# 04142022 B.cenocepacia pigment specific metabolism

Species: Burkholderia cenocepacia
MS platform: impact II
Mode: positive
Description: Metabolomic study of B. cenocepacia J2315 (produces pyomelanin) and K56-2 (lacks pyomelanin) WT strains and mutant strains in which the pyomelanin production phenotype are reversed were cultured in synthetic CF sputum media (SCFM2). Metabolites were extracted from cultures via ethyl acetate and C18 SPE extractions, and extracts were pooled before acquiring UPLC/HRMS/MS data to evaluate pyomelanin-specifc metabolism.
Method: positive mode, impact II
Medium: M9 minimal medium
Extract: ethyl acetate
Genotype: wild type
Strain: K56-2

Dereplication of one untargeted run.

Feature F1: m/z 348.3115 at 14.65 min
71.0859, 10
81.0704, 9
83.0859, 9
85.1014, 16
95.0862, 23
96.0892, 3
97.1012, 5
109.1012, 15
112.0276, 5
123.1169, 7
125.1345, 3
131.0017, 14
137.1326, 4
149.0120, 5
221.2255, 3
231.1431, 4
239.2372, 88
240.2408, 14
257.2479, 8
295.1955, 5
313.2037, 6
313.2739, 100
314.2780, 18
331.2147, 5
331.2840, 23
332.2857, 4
MG 16:0, C19H38O4, [M+NH4]+ (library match). The spectrum gives chain length, not branching or attachment site. Belongs to monoacylglycerol.
Peaks:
71.0859: C5H11+
81.0704: C6H9+
83.0859: C6H11+
85.1014: C6H13+
95.0862: C7H11+
97.1012: C7H13+
109.1012: C8H13+
123.1169: C9H15+
137.1326: C10H17+
221.2255: C16H29+
239.2372: C16H31O+
257.2479: C16H33O2+ (loss of C3H9NO2)
313.2739: C19H37O3+ (loss of H2O + NH3)
331.2840: C19H39O4+ (loss of NH3)

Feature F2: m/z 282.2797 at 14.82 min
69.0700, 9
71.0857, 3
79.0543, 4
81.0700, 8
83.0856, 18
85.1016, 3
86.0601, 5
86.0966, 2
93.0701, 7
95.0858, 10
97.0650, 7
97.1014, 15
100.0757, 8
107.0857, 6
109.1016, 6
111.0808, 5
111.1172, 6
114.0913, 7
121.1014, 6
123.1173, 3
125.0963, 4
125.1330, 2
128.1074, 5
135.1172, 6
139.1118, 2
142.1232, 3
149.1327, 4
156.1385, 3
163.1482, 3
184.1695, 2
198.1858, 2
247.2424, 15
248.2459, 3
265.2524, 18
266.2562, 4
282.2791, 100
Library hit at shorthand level: FA 18:1 amide | C18H35NO | [M+H]+. Class: fatty acid amide.
Peaks:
69.0700: C5H9+
71.0857: C5H11+
79.0543: C6H7+
81.0700: C6H9+
83.0856: C6H11+
85.1016: C6H13+
86.0601: C4H8NO+
93.0701: C7H9+
95.0858: C7H11+
97.1014: C7H13+
100.0757: C5H10NO+
107.0857: C8H11+
109.1016: C8H13+
111.1172: C8H15+
114.0913: C6H12NO+
121.1014: C9H13+
123.1173: C9H15+
125.0963: C8H13O+
128.1074: C7H14NO+
135.1172: C10H15+
139.1118: C9H15O+
142.1232: C8H16NO+
149.1327: C11H17+
156.1385: C9H18NO+
198.1858: C12H24NO+ (loss of C6H12)
247.2424: C18H31+ (loss of H2O + NH3)
265.2524: C18H33O+ (loss of NH3)
282.2791: C18H36NO+ (precursor)

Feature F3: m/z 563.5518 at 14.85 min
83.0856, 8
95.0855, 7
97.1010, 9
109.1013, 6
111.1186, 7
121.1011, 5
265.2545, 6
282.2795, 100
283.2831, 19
The ion is C36H71N2O2+. Confidence 1.00.
Peaks:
83.0856: C6H11+
95.0855: C7H11+
97.1010: C7H13+
109.1013: C8H13+
121.1011: C9H13+
282.2795: C18H36NO+

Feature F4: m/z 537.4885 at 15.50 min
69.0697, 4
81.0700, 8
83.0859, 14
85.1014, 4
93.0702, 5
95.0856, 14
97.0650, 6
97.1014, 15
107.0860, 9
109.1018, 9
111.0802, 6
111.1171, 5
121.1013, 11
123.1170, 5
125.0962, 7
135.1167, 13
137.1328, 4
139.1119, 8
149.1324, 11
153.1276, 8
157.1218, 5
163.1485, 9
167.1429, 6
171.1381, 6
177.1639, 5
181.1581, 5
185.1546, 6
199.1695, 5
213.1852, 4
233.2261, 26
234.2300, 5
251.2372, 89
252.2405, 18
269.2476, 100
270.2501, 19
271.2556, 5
The ion is C34H65O4+. Class: Fatty Acyls. Confidence 1.00.
Peaks:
69.0697: C5H9+
81.0700: C6H9+
83.0859: C6H11+
85.1014: C6H13+
93.0702: C7H9+
95.0856: C7H11+
97.0650: C6H9O+
97.1014: C7H13+
107.0860: C8H11+
109.1018: C8H13+
111.0802: C7H11O+
111.1171: C8H15+
121.1013: C9H13+
123.1170: C9H15+
125.0962: C8H13O+
135.1167: C10H15+
137.1328: C10H17+
139.1119: C9H15O+
149.1324: C11H17+
153.1276: C10H17O+
157.1218: C9H17O2+
163.1485: C12H19+
167.1429: C11H19O+
171.1381: C10H19O2+
177.1639: C13H21+
181.1581: C12H21O+
185.1546: C11H21O2+
199.1695: C12H23O2+
213.1852: C13H25O2+
233.2261: C17H29+
251.2372: C17H31O+
269.2476: C17H33O2+

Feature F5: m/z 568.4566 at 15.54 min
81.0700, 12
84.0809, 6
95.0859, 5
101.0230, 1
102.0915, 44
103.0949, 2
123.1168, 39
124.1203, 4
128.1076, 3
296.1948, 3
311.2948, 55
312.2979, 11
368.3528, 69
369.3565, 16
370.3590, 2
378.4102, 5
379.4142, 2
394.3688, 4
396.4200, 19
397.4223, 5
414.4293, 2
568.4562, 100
Likely formula C33H61NO6 ([M+H]+, ion C33H62NO6+). Class: Fatty Acyls. Confidence 0.95.
Candidates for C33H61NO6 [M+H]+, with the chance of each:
CCCCCCCCCCCCCCCCCC(=O)OCCN1C(C)(C)CC(OC(=O)CCC(=O)O)CC1(C)C (in silico) (22%)
none of these (78%)
Peaks:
81.0700: C6H9+
84.0809: C5H10N+
95.0859: C7H11+
102.0915: C5H12NO+
123.1168: C9H15+
128.1076: C7H14NO+
311.2948: C20H39O2+
368.3528: C23H46NO2+
378.4102: C26H52N+
394.3688: C25H48NO2+
396.4200: C26H54NO+
568.4562: C33H62NO6+ (precursor)

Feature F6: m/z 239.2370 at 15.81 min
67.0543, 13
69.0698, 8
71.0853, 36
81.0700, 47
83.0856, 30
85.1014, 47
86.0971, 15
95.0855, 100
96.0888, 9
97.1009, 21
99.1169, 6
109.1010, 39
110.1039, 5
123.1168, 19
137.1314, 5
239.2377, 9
Precursor ion composition C16H31O+; no structure assigned.
Peaks:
67.0543: C5H7+
69.0698: C5H9+
71.0853: C5H11+
81.0700: C6H9+
83.0856: C6H11+
85.1014: C6H13+
95.0855: C7H11+
97.1009: C7H13+
99.1169: C7H15+
109.1010: C8H13+
123.1168: C9H15+
137.1314: C10H17+
239.2377: C16H31O+ (precursor)

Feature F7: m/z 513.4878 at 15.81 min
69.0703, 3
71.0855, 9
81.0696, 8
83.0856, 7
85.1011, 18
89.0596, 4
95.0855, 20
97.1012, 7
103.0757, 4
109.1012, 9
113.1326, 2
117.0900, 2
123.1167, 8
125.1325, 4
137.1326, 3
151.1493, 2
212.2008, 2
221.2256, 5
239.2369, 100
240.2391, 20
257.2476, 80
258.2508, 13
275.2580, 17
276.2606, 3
The ion is C32H65O4+. Class: Fatty Acyls. Confidence 1.00.
Peaks:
71.0855: C5H11+
81.0696: C6H9+
83.0856: C6H11+
85.1011: C6H13+
95.0855: C7H11+
97.1012: C7H13+
109.1012: C8H13+
123.1167: C9H15+
221.2256: C16H29+
239.2369: C16H31O+
257.2476: C16H33O2+
275.2580: C16H35O3+

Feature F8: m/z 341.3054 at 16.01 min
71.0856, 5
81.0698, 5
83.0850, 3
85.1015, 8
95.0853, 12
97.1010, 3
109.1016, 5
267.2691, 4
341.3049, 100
The ion is C21H41O3+. Class: Glycerolipids. Confidence 1.00.
Peaks:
71.0856: C5H11+
81.0698: C6H9+
83.0850: C6H11+
85.1015: C6H13+
95.0853: C7H11+
97.1010: C7H13+
109.1016: C8H13+
267.2691: C18H35O+ (loss of C3H6O2)
341.3049: C21H41O3+ (precursor)

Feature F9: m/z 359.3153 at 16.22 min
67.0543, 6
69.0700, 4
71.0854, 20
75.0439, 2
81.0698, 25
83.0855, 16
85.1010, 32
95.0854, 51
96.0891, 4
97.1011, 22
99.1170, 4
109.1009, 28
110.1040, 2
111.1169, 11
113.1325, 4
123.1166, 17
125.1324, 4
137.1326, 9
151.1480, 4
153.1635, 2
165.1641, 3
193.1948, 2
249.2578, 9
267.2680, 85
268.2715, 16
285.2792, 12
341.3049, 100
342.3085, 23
[M+H]+ of MG 18:0, C21H42O4; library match, given at the level the spectrum supports. (monoacylglycerol).
Peaks:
67.0543: C5H7+
69.0700: C5H9+
71.0854: C5H11+
75.0439: C3H7O2+
81.0698: C6H9+
83.0855: C6H11+
85.1010: C6H13+
95.0854: C7H11+
97.1011: C7H13+
99.1170: C7H15+
109.1009: C8H13+
111.1169: C8H15+
123.1166: C9H15+
125.1324: C9H17+
137.1326: C10H17+
151.1480: C11H19+
165.1641: C12H21+
249.2578: C18H33+
267.2680: C18H35O+ (loss of C3H8O3)
285.2792: C18H37O2+ (loss of C3H6O2)
341.3049: C21H41O3+ (loss of H2O)

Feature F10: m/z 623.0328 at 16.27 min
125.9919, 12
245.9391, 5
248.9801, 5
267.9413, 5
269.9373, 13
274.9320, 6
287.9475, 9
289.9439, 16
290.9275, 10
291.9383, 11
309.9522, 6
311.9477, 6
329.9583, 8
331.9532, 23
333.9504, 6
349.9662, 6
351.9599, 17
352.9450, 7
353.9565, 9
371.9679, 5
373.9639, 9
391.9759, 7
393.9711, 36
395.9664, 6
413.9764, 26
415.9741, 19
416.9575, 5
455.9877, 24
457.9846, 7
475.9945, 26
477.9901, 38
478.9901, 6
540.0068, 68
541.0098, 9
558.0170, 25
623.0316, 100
Not annotated.

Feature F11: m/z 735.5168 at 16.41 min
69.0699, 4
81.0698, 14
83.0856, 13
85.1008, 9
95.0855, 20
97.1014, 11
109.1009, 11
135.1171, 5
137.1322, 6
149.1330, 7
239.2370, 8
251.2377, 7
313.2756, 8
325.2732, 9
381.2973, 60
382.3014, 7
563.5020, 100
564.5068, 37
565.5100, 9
Likely formula C39H75O10P ([M+H]+, ion C39H76O10P+). Class: Glycerophospholipids. Confidence 0.97.
Peaks:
69.0699: C5H9+
81.0698: C6H9+
83.0856: C6H11+
85.1008: C6H13+
95.0855: C7H11+
97.1014: C7H13+
109.1009: C8H13+
135.1171: C10H15+
137.1322: C10H17+
149.1330: C11H17+
239.2370: C16H31O+
251.2377: C17H31O+
313.2756: C19H37O3+
325.2732: C20H37O3+
381.2973: C23H41O4+
563.5020: C36H67O4+

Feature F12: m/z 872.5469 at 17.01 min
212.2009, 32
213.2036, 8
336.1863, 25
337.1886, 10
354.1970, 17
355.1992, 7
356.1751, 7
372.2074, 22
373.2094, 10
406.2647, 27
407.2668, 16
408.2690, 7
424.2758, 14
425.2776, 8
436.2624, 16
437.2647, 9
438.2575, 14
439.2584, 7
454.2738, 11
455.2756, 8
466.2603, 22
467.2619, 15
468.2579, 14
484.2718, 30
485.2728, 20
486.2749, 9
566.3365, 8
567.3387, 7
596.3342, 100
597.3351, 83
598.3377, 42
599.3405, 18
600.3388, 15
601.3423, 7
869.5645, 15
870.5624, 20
No annotation.

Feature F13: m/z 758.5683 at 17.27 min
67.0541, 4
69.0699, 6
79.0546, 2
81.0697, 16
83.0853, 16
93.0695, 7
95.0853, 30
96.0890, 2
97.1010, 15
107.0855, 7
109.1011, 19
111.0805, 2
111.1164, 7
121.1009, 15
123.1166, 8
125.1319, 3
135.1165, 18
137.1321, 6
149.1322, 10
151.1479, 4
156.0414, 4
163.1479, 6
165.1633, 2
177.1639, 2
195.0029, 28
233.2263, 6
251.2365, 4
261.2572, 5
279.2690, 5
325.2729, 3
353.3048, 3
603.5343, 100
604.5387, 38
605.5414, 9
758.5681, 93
Tentative composition C42H81NO8P+.
Peaks:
69.0699: C5H9+
81.0697: C6H9+
83.0853: C6H11+
93.0695: C7H9+
95.0853: C7H11+
97.1010: C7H13+
107.0855: C8H11+
109.1011: C8H13+
111.1164: C8H15+
121.1009: C9H13+
123.1166: C9H15+
135.1165: C10H15+
137.1321: C10H17+
149.1322: C11H17+
151.1479: C11H19+
156.0414: C3H11NO4P+
163.1479: C12H19+
233.2263: C17H29+
251.2365: C17H31O+
261.2572: C19H33+
279.2690: C19H35O+
603.5343: C39H71O4+
758.5681: C42H81NO8P+ (precursor)

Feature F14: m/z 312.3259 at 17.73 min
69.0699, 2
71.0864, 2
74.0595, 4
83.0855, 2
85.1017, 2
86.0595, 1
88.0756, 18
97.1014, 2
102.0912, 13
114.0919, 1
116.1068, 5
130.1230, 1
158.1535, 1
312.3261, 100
Likely formula C20H41NO ([M+H]+, ion C20H42NO+). Class: Fatty Acyls. Confidence 0.97.
Candidates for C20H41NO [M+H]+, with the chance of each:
Icosanamide, CCCCCCCCCCCCCCCCCCCC(N)=O (50%)
3,7,11,15-tetramethylhexadecanamide, CC(C)CCCC(C)CCCC(C)CCCC(C)CC(N)=O (4%)
none of these (46%)
Peaks:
69.0699: C5H9+
71.0864: C5H11+
74.0595: C3H8NO+
83.0855: C6H11+
85.1017: C6H13+
86.0595: C4H8NO+
88.0756: C4H10NO+
97.1014: C7H13+
102.0912: C5H12NO+
114.0919: C6H12NO+
116.1068: C6H14NO+
130.1230: C7H16NO+
158.1535: C9H20NO+
312.3261: C20H42NO+ (precursor)

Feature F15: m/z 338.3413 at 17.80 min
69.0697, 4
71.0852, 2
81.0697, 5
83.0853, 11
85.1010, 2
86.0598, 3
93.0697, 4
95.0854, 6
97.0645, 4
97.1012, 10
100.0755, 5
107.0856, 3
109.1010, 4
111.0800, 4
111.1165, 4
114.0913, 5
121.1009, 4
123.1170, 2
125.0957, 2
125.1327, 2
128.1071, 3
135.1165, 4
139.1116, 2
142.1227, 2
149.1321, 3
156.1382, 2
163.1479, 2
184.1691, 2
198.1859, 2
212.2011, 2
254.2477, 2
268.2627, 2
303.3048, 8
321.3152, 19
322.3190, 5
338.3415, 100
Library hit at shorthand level: FA 22:1 amide | C22H43NO | [M+H]+. (fatty acid amide).
Peaks:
81.0697: C6H9+
83.0853: C6H11+
85.1010: C6H13+
86.0598: C4H8NO+
93.0697: C7H9+
95.0854: C7H11+
97.0645: C6H9O+
97.1012: C7H13+
100.0755: C5H10NO+
107.0856: C8H11+
109.1010: C8H13+
111.0800: C7H11O+
111.1165: C8H15+
114.0913: C6H12NO+
121.1009: C9H13+
123.1170: C9H15+
125.0957: C8H13O+
125.1327: C9H17+
128.1071: C7H14NO+
135.1165: C10H15+
139.1116: C9H15O+
142.1227: C8H16NO+
149.1321: C11H17+
156.1382: C9H18NO+
163.1479: C12H19+
184.1691: C11H22NO+
198.1859: C12H24NO+
212.2011: C13H26NO+
254.2477: C16H32NO+ (loss of C6H12)
268.2627: C17H34NO+ (loss of C5H10)
303.3048: C22H39+ (loss of H2O + NH3)
321.3152: C22H41O+ (loss of NH3)
338.3415: C22H44NO+ (precursor)

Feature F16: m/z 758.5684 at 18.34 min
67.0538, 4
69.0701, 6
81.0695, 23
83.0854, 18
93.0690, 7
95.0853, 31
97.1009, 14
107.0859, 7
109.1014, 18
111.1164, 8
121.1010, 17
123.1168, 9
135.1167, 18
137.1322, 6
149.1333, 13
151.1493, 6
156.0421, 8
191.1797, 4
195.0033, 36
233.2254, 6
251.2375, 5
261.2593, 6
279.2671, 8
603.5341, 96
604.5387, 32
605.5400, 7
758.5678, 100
Tentative composition C42H81NO8P+.
Peaks:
67.0538: C5H7+
69.0701: C5H9+
81.0695: C6H9+
83.0854: C6H11+
93.0690: C7H9+
95.0853: C7H11+
97.1009: C7H13+
107.0859: C8H11+
109.1014: C8H13+
111.1164: C8H15+
121.1010: C9H13+
123.1168: C9H15+
135.1167: C10H15+
137.1322: C10H17+
149.1333: C11H17+
156.0421: C3H11NO4P+
191.1797: C14H23+
233.2254: C17H29+
251.2375: C17H31O+
261.2593: C19H33+
279.2671: C19H35O+
603.5341: C39H71O4+
758.5678: C42H81NO8P+ (precursor)

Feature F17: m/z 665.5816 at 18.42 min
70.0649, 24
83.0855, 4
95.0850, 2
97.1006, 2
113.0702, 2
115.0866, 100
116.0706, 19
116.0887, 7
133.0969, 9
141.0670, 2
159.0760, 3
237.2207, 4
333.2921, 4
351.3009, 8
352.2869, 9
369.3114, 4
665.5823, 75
Likely formula C40H76N2O5 ([M+H]+, ion C40H77N2O5+). Class: Carboxylic acids and derivatives. Confidence 0.98.
Candidates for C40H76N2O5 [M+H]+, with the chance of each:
CCCCCCCCCCCCCC(CC(=O)NC(CCCN)C(=O)O)OC(=O)CCCCCCCCCC1CC1CCCCCC (47%)
CCCCCCCCCC=CCCCCCCCC(=O)OC(CCCCCCCC)CCCCCCC(=O)NC(CCCN)C(=O)O (12%)
CCCCCCC=CCCCCCCCC(=O)OC(CCCCCCCCCC)CCCCCCCC(=O)NC(CCCN)C(=O)O (3%)
none of these (38%)
Peaks:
70.0649: C4H8N+
115.0866: C5H11N2O+
116.0706: C5H10NO2+
133.0969: C5H13N2O2+
351.3009: C21H39N2O2+
369.3114: C21H41N2O3+
665.5823: C40H77N2O5+ (precursor)

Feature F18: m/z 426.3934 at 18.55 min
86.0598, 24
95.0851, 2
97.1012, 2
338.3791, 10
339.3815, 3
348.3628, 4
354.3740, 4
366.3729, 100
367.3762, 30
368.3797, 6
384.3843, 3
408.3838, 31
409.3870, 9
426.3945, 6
Likely formula C26H51NO3 ([M+H]+, ion C26H52NO3+). Confidence 0.86.
Candidates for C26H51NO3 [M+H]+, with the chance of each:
CCCCCCCCCCCCCCCCCCCCCC(=O)C(CO)NC(C)=O (in silico) (12%)
none of these (88%)
Peaks:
86.0598: C4H8NO+
338.3791: C23H48N+ (loss of C3H4O3)
348.3628: C24H46N+ (loss of C2H6O3)
366.3729: C24H48NO+ (loss of C2H4O2)
408.3838: C26H50NO2+ (loss of H2O)
426.3945: C26H52NO3+ (precursor)
